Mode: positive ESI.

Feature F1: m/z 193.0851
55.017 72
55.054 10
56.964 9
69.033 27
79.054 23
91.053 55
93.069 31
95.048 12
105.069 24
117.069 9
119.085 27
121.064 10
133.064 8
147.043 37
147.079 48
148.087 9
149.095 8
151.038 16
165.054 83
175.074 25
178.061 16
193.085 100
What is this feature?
Ion formula C11H13O3+; adduct and structure open. May be an in-source fragment. Estimated probability 0.99. Retention 11.7 min.
Peak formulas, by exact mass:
- 55.017: C3H3O+
- 55.054: C4H7+
- 69.033: C4H5O+
- 79.054: C6H7+
- 91.053: C7H7+
- 93.069: C7H9+
- 95.048: C6H7O+
- 105.069: C8H9+
- 117.069: C9H9+
- 119.085: C9H11+
- 121.064: C8H9O+
- 133.064: C9H9O+
- 147.043: C9H7O2+
- 147.079: C10H11O+
- 148.087: C10H12O+•
- 149.095: C10H13O+
- 151.038: C8H7O3+
- 165.054: C9H9O3+
- 175.074: C11H11O2+
- 178.061: C10H10O3+•
- 193.085: C11H13O3+ precursor

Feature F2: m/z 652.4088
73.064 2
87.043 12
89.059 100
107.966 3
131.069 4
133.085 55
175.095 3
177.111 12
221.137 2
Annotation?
Formula C28H58O15, ion [M+NH4]+. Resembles HO-PEG14-OH (OCCOCCOCCOCCOCCOCCOCCOCCOCCOCCOCCOCCOCCOCCO) but not peak for peak; possibly an isomer. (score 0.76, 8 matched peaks). Retention 11.7 min.
Peak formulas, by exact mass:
- 73.064: C4H9O+
- 87.043: C4H7O2+
- 89.059: C4H9O2+
- 131.069: C6H11O3+
- 133.085: C6H13O3+
- 175.095: C8H15O4+
- 177.111: C8H17O4+
- 221.137: C10H21O5+

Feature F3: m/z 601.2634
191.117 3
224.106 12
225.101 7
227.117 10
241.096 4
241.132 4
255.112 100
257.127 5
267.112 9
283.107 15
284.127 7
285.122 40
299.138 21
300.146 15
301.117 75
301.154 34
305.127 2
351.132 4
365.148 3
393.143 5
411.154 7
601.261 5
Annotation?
C33H37N4O7+; most likely C33H36N4O7 as [M+H]+. No structure assigned. Class: Tetrapyrroles and derivatives. Estimated probability 0.98. Retention 11.8 min.
Peak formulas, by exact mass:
- 224.106: C15H14NO+
- 225.101: C14H13N2O+
- 227.117: C14H15N2O+
- 241.096: C14H13N2O2+
- 255.112: C15H15N2O2+
- 257.127: C15H17N2O2+
- 267.112: C16H15N2O2+
- 283.107: C16H15N2O3+
- 284.127: C17H18NO3+
- 285.122: C16H17N2O3+
- 299.138: C17H19N2O3+
- 300.146: C17H20N2O3+•
- 301.117: C16H17N2O4+
- 351.132: C20H19N2O4+
- 601.261: C33H37N4O7+ precursor

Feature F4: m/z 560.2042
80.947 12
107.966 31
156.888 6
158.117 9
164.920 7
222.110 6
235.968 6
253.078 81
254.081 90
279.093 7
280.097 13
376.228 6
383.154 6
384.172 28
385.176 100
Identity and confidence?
C27H34N3O8S+; most likely C27H33N3O8S as [M+H]+. No structure assigned. Class: Benzothiazepines. Estimated probability 0.96. Retention 11.9 min.
Peak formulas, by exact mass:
- 158.117: C8H16NO2+
- 222.110: C12H16NO3+
- 253.078: C15H13N2S+
- 254.081: C18H10N2+•
- 279.093: C17H15N2S+
- 280.097: C20H12N2+•
- 383.154: C25H23N2S+
Chance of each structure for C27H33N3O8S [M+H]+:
- 0.21 O=C(O)C1OC(OCCOCCN2CCN(C3=Nc4ccccc4Sc4ccccc43)CC2)C(O)C(O)C1O (in silico)
- 0.79 not listed

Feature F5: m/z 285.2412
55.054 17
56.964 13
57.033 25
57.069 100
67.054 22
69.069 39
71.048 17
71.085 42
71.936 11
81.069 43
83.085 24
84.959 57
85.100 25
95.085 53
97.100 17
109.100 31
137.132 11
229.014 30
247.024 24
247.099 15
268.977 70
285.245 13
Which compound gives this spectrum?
Ion formula C17H33O3+; adduct and structure open. Estimated probability 0.99. Retention 11.9 min.
Peak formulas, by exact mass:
- 55.054: C4H7+
- 57.033: C3H5O+
- 57.069: C4H9+
- 67.054: C5H7+
- 69.069: C5H9+
- 71.048: C4H7O+
- 71.085: C5H11+
- 81.069: C6H9+
- 83.085: C6H11+
- 85.100: C6H13+
- 95.085: C7H11+
- 97.100: C7H13+
- 109.100: C8H13+
- 137.132: C10H17+

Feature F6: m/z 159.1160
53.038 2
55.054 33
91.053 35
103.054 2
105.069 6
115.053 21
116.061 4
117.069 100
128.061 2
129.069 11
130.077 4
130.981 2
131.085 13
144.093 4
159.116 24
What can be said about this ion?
Ion formula C12H15+; adduct and structure open. Estimated probability 0.99. Retention 12.0 min.
Peak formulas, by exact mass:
- 55.054: C4H7+
- 91.053: C7H7+
- 105.069: C8H9+
- 115.053: C9H7+
- 117.069: C9H9+
- 129.069: C10H9+
- 131.085: C10H11+
- 159.116: C12H15+ precursor

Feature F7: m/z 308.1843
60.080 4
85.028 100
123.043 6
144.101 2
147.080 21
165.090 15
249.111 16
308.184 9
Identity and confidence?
Ion formula C17H26NO4+; adduct and structure open. Estimated probability 1.00. Retention 12.0 min.
Peak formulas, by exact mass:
- 85.028: C4H5O2+
- 123.043: C7H7O2+
- 147.080: C10H11O+
- 165.090: C10H13O2+
- 249.111: C14H17O4+
- 308.184: C17H26NO4+ precursor

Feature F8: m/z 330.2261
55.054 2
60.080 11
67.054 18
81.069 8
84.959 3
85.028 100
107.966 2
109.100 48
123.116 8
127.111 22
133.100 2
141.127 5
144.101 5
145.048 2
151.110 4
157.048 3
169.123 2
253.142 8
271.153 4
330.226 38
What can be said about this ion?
CAR 10:1;O, C17H31NO5, [M+H]+; acylcarnitine by its class-specific fragments. The places of the oxygens and of any double bond are not determined. Retention 12.1 min.
Peak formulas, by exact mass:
- 60.080: C3H10N+
- 67.054: C5H7+
- 81.069: C6H9+
- 85.028: C4H5O2+
- 109.100: C8H13+
- 123.116: C9H15+
- 127.111: C8H15O+
- 141.127: C9H17O+
- 144.101: C7H14NO2+
- 253.142: C14H21O4+
- 330.226: C17H32NO5+ precursor

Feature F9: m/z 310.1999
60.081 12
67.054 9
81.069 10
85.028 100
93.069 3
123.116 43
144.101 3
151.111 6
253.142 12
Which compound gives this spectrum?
Ion formula C17H28NO4+; adduct and structure open. Class: Fatty Acyls. Estimated probability 0.97. Retention 12.1 min.
Peak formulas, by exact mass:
- 60.081: C3H10N+
- 67.054: C5H7+
- 81.069: C6H9+
- 85.028: C4H5O2+
- 123.116: C9H15+
- 151.111: C10H15O+
- 253.142: C14H21O4+

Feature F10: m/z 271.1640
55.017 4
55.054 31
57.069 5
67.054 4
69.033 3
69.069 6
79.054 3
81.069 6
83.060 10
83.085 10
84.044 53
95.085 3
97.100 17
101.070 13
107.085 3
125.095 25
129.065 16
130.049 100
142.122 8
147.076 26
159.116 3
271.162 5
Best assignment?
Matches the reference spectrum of FA 8:1 amide of glutamine: C13H22N2O4, ion [M+H]+. Class: N-acyl amide. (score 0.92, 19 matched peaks). Retention 12.1 min.
Peak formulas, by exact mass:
- 55.017: C3H3O+
- 55.054: C4H7+
- 67.054: C5H7+
- 69.033: C4H5O+
- 69.069: C5H9+
- 79.054: C6H7+
- 81.069: C6H9+
- 83.060: C4H7N2+
- 83.085: C6H11+
- 84.044: C4H6NO+
- 97.100: C7H13+
- 101.070: C4H9N2O+
- 107.085: C8H11+
- 125.095: C8H13O+
- 129.065: C5H9N2O2+
- 130.049: C5H8NO3+
- 142.122: C8H16NO+
- 147.076: C5H11N2O3+
- 271.162: C13H23N2O4+ precursor

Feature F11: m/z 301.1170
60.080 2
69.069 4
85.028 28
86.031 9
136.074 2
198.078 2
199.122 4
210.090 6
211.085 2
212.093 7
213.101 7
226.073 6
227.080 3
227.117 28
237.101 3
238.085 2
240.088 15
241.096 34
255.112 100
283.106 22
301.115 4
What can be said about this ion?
C16H17N2O4+; most likely C16H16N2O4 as [M+H]+. No structure assigned. Estimated probability 0.82. Retention 12.1 min.
Peak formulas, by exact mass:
- 85.028: C4H5O2+
- 210.090: C14H12NO+
- 213.101: C13H13N2O+
- 227.117: C14H15N2O+
- 240.088: C14H12N2O2+•
- 241.096: C14H13N2O2+
- 255.112: C15H15N2O2+
- 283.106: C16H15N2O3+
- 301.115: C16H17N2O4+ precursor
Chance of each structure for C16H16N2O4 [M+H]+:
- 0.05 C=CC1=C(C)C(=CC2=C(C)C(=CCC(=O)O)C(=O)N2)NC1=O (in silico)
- 0.05 C=CC1=C(C)C(=O)NC1=CC1=C(C)C(=CCC(=O)O)C(=O)N1 (in silico)
- 0.90 not listed

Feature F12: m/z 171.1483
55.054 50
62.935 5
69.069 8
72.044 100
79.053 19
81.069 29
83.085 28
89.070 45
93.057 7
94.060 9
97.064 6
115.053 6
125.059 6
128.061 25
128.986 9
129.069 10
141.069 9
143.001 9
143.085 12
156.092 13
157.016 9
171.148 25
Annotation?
C9H19N2O+; most likely C9H18N2O as [M+H]+. No structure assigned. Estimated probability 0.96. Retention 12.2 min.
Peak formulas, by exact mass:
- 55.054: C4H7+
- 69.069: C5H9+
- 72.044: C3H6NO+
- 79.053: C6H7+
- 81.069: C6H9+
- 83.085: C6H11+
- 89.070: C3H9N2O+
- 97.064: C6H9O+
- 171.148: C9H19N2O+ precursor
Chance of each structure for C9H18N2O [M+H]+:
- 0.44 3-Cyclohexyl-1,1-dimethylurea, CN(C)C(=O)NC1CCCCC1
- 0.03 3-butyl-2,3,6,7-tetrahydro-1,4-oxazepin-5-amine, CCCCC1COCCC(N)=N1
- 0.53 not listed

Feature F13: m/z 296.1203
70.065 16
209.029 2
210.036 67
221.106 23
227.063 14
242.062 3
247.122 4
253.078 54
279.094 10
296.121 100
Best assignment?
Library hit: c1ccc2c(c1)N=C(N1CCNCC1)c1ccccc1S2; C17H17N3S; [M+H]+. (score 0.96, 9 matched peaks). Retention 12.2 min.
Peak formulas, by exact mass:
- 70.065: C4H8N+
- 210.036: C13H8NS+
- 221.106: C15H13N2+
- 227.063: C13H11N2S+
- 247.122: C17H15N2+
- 253.078: C15H13N2S+
- 296.121: C17H18N3S+ precursor

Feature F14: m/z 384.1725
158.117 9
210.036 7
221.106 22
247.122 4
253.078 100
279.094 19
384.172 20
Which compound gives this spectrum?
C21H25N3O2S, seen as [M+H]+. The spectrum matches Quetiapine, OCCOCCN1CCN(C2=Nc3ccccc3Sc3ccccc32)CC1 (MSI level 2). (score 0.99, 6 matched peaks). Retention 12.2 min.
Peak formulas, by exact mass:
- 158.117: C8H16NO2+
- 210.036: C13H8NS+
- 221.106: C15H13N2+
- 247.122: C17H15N2+
- 253.078: C15H13N2S+
- 279.094: C17H15N2S+
- 384.172: C21H26N3O2S+ precursor

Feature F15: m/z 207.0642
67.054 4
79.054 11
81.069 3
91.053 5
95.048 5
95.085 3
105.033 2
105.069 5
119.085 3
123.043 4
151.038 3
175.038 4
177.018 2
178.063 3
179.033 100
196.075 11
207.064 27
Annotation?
Ion formula C11H11O4+; adduct and structure open. Estimated probability 0.99. Retention 12.2 min.
Peak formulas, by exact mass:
- 67.054: C5H7+
- 79.054: C6H7+
- 91.053: C7H7+
- 95.048: C6H7O+
- 105.069: C8H9+
- 179.033: C9H7O4+
- 207.064: C11H11O4+ precursor

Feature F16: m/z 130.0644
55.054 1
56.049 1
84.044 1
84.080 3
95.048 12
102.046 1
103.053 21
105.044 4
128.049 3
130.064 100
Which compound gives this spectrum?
[M+H]+ of Quinoline (C9H7N); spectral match. c1ccc2ncccc2c1 Ambiguous: Isoquinoline (c1ccc2cnccc2c1) fits too. Belongs to Organoheterocyclic compounds > Quinolines and derivatives. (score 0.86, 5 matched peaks). Retention 12.2 min.
Peak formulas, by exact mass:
- 103.053: C8H7+
- 130.064: C9H8N+ precursor

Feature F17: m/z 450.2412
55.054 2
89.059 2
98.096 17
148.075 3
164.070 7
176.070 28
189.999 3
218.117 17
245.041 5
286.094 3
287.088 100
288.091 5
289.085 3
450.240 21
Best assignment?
Unassigned. Retention 12.3 min.

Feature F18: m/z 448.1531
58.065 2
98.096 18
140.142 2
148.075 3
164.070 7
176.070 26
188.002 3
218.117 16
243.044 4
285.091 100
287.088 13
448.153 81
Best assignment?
Level 2: Aripiprazole | C23H27Cl2N3O2 | [M+H]+ | OC1=Nc2cc(OCCCCN3CCN(c4cccc(Cl)c4Cl)CC3)ccc2CC1. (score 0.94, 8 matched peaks). Retention 12.3 min.
Peak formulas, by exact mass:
- 98.096: C6H12N+
- 148.075: C9H10NO+
- 164.070: C9H10NO2+
- 176.070: C10H10NO2+
- 188.002: C8H8Cl2N+
- 218.117: C13H16NO2+
- 243.044: C11H13Cl2N2+
- 285.091: C14H19Cl2N2+
- 448.153: C23H28Cl2N3O2+ precursor

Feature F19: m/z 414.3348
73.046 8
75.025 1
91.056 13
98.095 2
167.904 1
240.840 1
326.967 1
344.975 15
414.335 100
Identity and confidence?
No annotation. Retention 12.3 min.

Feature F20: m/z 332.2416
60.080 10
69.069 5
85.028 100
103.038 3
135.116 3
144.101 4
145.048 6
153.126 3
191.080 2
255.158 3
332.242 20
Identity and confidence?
[M+H]+ of CAR 10:0;O, C17H33NO5 (rule-based lipid annotation). Retention 12.3 min.
Peak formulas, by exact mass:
- 60.080: C3H10N+
- 69.069: C5H9+
- 85.028: C4H5O2+
- 145.048: C6H9O4+
- 332.242: C17H34NO5+ precursor

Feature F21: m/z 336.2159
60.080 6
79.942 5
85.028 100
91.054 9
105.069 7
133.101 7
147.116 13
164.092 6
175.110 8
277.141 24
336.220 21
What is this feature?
Ion formula C19H30NO4+; adduct and structure open. Class: Fatty Acyls. Estimated probability 1.00. Retention 12.3 min.
Peak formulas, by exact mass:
- 60.080: C3H10N+
- 85.028: C4H5O2+
- 91.054: C7H7+
- 105.069: C8H9+
- 133.101: C10H13+
- 147.116: C11H15+
- 175.110: C12H15O+
- 277.141: C16H21O4+

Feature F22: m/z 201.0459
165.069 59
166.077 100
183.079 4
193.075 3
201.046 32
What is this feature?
Ion formula C13H10Cl+; adduct and structure open. Class: Benzene and substituted derivatives. May be an in-source fragment. Estimated probability 1.00. Retention 12.3 min.
Peak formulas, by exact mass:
- 165.069: C13H9+
- 166.077: C13H10+•
- 201.046: C13H10Cl+ precursor

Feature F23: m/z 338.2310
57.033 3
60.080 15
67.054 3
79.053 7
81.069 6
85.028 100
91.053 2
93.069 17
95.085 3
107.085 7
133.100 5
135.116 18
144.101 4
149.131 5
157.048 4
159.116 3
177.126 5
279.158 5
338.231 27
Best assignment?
Fragments are those of a acylcarnitine. Mass fits CAR 12:3, C19H31NO4, as [M+H]+. Retention 12.3 min.
Peak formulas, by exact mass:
- 60.080: C3H10N+
- 79.053: C6H7+
- 81.069: C6H9+
- 85.028: C4H5O2+
- 93.069: C7H9+
- 107.085: C8H11+
- 133.100: C10H13+
- 135.116: C10H15+
- 144.101: C7H14NO2+
- 149.131: C11H17+
- 177.126: C12H17O+
- 279.158: C16H23O4+
- 338.231: C19H32NO4+ precursor

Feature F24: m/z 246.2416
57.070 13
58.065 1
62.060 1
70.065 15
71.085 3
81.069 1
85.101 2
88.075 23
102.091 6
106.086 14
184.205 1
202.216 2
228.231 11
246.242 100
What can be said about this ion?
Ion formula C14H32NO2+; adduct and structure open. Estimated probability 1.00. Retention 12.3 min.
Peak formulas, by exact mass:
- 57.070: C4H9+
- 71.085: C5H11+
- 85.101: C6H13+
- 202.216: C12H28NO+
- 228.231: C14H30NO+
- 246.242: C14H32NO2+ precursor

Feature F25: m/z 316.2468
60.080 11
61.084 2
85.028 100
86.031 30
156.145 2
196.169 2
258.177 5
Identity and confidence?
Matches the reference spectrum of CAR 10:0: C17H33NO4, ion [M+H]+. Branching and the place of the chain on the backbone are not determined. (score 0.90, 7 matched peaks). Retention 12.3 min.
Peak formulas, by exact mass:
- 60.080: C3H10N+
- 85.028: C4H5O2+

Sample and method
Organism or sample type: Homo sapiens
Mass spectrometer: Orbitrap Fusion Lumos
Study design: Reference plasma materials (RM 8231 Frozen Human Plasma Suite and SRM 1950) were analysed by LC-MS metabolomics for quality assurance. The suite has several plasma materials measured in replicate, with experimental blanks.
Group: suite 2 material A
Material: plasma (NIST RM 8231 suite)
Method: C18 HSS T3, positive mode
Extract: cold ethanol protein precipitation
Data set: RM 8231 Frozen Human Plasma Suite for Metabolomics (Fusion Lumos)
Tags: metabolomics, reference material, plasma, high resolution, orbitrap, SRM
